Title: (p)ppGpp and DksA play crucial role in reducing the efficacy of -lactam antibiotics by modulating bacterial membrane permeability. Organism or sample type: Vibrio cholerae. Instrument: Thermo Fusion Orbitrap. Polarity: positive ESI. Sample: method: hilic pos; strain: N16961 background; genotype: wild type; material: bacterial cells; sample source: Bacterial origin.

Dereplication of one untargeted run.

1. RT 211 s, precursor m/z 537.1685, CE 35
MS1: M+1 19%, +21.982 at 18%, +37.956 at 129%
{"ions": [[137.046,100,"C5H5N4O+"]]}
Identity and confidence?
Composition C20H25N8O10+; not identified further. Likely class: Purine nucleosides.
Possible structures for C10H12N4O5 [2M+H]+ (probability): 0.30 Inosine, O=c1nc[nH]c2c1ncn2C1OC(CO)C(O)C1O; 0.05 Allopurinol riboside, OCC1OC(n2ncc3c(O)ncnc32)C(O)C1O; 0.65 not listed

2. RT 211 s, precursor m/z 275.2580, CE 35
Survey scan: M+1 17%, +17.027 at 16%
{"ions": [[57.070,50,"C4H9+"],[59.049,100,"C3H7O+"],[69.070,5,"C5H9+"],[71.086,37,"C5H11+"],[85.102,36,"C6H13+"],[117.091,4,"C6H13O2+"]]}
Which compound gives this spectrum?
C16H35O3+; most likely C16H34O3 as [M+H]+. No structure assigned.
Possible structures for C16H34O3 [M+H]+ (probability): 0.11 1-(1-decoxypropan-2-yloxy)propan-2-ol, CCCCCCCCCCOCC(C)OCC(C)O; 0.08 CC(C)CCCC(C)CCOCC(C)OCC(C)O (in silico); 0.81 not listed

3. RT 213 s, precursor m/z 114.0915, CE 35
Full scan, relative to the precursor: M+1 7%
{"ions": [[55.018,2,"C3H3O+"],[55.055,4,"C4H7+"],[67.054,2,"C5H7+"],[68.050,1,"C4H6N+"],[69.070,12,"C5H9+"],[70.065,1,"C4H8N+"],[71.049,1,"C4H7O+"],[71.086,1,"C5H11+"],[72.081,1,"C4H10N+"],[77.039,1],[79.055,13,"C6H7+"],[86.097,1,"C5H12N+"],[95.050,1],[96.081,8,"C6H10N+"],[97.065,3,"C6H9O+"],[114.092,100,"precursor"]]}
Annotation?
Composition C6H12NO+; not identified further.

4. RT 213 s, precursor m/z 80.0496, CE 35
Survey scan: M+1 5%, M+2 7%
{"ions": [[51.023,1,"C4H3+"],[53.039,8,"C4H5+"],[63.998,1],[80.050,100,"precursor"]]}
What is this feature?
Composition C5H6N+; not identified further.

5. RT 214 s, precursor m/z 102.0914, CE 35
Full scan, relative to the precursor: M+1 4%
{"ions": [[58.065,5,"C3H8N+"],[60.045,100,"C2H6NO+"],[61.029,6],[102.092,8,"precursor"]]}
Which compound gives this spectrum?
Composition C5H12NO+; not identified further. May be an in-source fragment.

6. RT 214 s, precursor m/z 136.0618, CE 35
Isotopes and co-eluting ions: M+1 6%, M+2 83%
{"ions": [[89.905,4],[94.040,9,"C4H4N3+"],[109.011,5],[119.036,21,"C5H3N4+"],[136.062,100,"precursor"]]}
What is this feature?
Composition C5H6N5+; not identified further. Likely class: Imidazopyrimidines.

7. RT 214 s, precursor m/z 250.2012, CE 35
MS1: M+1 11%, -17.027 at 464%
{"ions": [[57.034,100,"C3H5O+"],[59.049,31,"C3H7O+"],[72.996,6],[81.070,7,"C6H9+"],[97.065,6,"C6H9O+"],[99.081,8,"C6H11O+"],[101.060,5,"C5H9O2+"],[115.076,10,"C6H11O2+"],[143.115,5],[149.975,6],[149.997,6],[151.874,5],[157.123,11,"C9H17O2+"],[233.176,7,"C12H25O4+"]]}
Identity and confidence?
Ion formula probably C12H28NO4+.
Possible structures for C12H24O4 [M+NH4]+ (probability): 0.31 C=CCOCC(C)OCC(C)OCC(C)O; 0.05 2-[2-(2-prop-2-enoxypropoxy)propoxy]propan-1-ol, C=CCOC(C)COC(C)COC(C)CO; 0.64 not listed

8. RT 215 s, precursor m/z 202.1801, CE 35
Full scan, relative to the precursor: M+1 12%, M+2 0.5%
{"ions": [[62.060,30,"C2H8NO+"],[81.070,5,"C6H9+"],[84.081,14,"C5H10N+ tetrahydropyridinium (piperidine type)"],[85.065,15,"C5H9O+"],[102.092,100,"C5H12NO+"],[202.181,100,"precursor"]]}
What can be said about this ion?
[M+H]+ of 4-Hydroxy-1-(2-hydroxyethyl)-2,2,6,6-tetramethylpiperidine (C11H23NO2); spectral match. CC1(C)CC(O)CC(C)(C)N1CCO
